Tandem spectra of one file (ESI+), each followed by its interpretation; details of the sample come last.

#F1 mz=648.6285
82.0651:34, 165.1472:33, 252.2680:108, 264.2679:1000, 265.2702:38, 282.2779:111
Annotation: Cer 18:1;O2/24:1, C42H81NO3, [M+H]+; ceramide by its class-specific fragments. It comes off at 11.4 min.
Assigned peaks: 252.2680 C17H34N+; 264.2679 C18H34N+; 282.2779 C18H36NO+

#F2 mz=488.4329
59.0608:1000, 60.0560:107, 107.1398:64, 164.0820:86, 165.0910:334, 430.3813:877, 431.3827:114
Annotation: No confident match or formula. It comes off at 10.9 min.

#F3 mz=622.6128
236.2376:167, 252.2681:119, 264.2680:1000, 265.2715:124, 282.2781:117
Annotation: Head-group and chain ions give ceramide: Cer 18:1;O2/22:0, C40H79NO3, [M+H]+. It comes off at 11.6 min.
Assigned peaks: 236.2376 C16H30N+; 252.2681 C17H34N+; 264.2680 C18H34N+; 282.2781 C18H36NO+

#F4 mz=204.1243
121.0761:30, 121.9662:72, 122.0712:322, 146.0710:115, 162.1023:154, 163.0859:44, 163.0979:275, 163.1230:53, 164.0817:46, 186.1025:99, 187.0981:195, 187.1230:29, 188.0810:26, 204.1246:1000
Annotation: Composition C10H14N5+; not identified further. Estimated probability 0.99. It comes off at 12.7 min.
Assigned peaks: 121.0761 C7H9N2+ loss of C3H5N3; 122.0712 C6H8N3+ loss of C4H6N2; 146.0710 C8H8N3+ loss of C2H6N2; 162.1023 C9H12N3+ loss of CH2N2; 163.0859 C7H9N5+•; 163.0979 C8H11N4+ loss of C2H3N; 187.0981 C10H11N4+ loss of NH3; 204.1246 precursor

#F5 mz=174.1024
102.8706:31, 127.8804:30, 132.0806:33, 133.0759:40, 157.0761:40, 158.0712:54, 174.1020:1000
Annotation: Composition C10H12N3+; not identified further. Estimated probability 0.96. It comes off at 10.7 min.
Assigned peaks: 132.0806 C9H10N+ loss of CH2N2; 133.0759 C8H9N2+ loss of C2H3N; 157.0761 C10H9N2+ loss of NH3; 158.0712 C9H8N3+ loss of CH4; 174.1020 precursor

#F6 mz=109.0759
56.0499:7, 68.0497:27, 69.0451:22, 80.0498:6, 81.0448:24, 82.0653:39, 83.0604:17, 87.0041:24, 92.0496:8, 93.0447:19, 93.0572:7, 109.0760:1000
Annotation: Composition C6H9N2+; not identified further. Estimated probability 1.00. It comes off at 10.8 min.
Assigned peaks: 56.0499 C3H6N+ loss of C3H3N; 68.0497 C4H6N+ loss of C2H3N; 69.0451 C3H5N2+ loss of C3H4; 80.0498 C5H6N+ loss of CH3N; 81.0448 C4H5N2+ loss of C2H4; 82.0653 C5H8N+ loss of HCN; 83.0604 C4H7N2+ loss of C2H2; 92.0496 C6H6N+ loss of NH3; 93.0447 C5H5N2+ loss of CH4; 93.0572 C6H7N+•; 109.0760 precursor

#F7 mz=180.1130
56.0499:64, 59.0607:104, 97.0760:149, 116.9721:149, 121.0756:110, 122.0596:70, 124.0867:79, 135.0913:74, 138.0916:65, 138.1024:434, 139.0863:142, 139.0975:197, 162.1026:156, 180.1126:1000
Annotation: Composition C9H14N3O+; not identified further. Estimated probability 0.99. It comes off at 12.7 min.
Assigned peaks: 56.0499 C3H6N+; 59.0607 C2H7N2+; 97.0760 C5H9N2+ loss of C4H5NO; 121.0756 C7H9N2+ loss of C2H5NO; 122.0596 C7H8NO+ loss of C2H6N2; 124.0867 C6H10N3+ loss of C3H4O; 135.0913 C8H11N2+ loss of CH3NO; 138.0916 C8H12NO+ loss of CH2N2; 138.1024 C7H12N3+ loss of C2H2O; 139.0863 C7H11N2O+ loss of C2H3N; 162.1026 C9H12N3+ loss of H2O; 180.1126 precursor

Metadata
Organism or sample type: Homo sapiens
MS platform: Q Exactive
Dose: dilution factor 1
Extract: 80% ethanol
Method: Kinetex 1.3 um C18
Material: serum (NIST SRM 1950)
Title: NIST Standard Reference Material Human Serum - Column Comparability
